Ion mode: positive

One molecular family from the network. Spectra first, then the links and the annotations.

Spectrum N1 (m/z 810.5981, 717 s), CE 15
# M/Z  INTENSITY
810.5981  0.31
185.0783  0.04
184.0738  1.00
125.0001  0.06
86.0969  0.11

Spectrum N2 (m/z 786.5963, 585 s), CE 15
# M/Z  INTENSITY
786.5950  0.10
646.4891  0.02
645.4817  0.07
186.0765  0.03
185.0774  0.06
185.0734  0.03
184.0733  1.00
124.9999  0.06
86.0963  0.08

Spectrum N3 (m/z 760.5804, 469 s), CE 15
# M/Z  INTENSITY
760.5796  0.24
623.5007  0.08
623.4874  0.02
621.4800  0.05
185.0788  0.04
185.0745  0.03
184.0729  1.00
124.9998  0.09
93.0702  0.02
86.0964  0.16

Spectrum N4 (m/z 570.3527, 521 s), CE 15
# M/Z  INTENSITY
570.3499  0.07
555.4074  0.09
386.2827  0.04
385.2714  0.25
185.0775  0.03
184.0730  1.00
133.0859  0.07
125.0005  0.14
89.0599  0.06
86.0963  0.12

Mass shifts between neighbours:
N1 vs N2: delta m/z 24.0018, +C2
N2 vs N3: delta m/z 26.0159, +C2H2
N1 vs N4: delta m/z 240.2454, +C16H32O

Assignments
N2: Lipid: PC 36:2 (C44H84NO8P, [M+H]+).
N1: Level 3: PC 38:4 | C46H84NO8P | [M+H]+.
N3: PC 34:1, C42H82NO8P, [M+H]+; phosphatidylcholine by its class-specific fragments. Sum composition; the individual chains are not resolved.
N4: Composition C30H53NO7P+; not identified further.
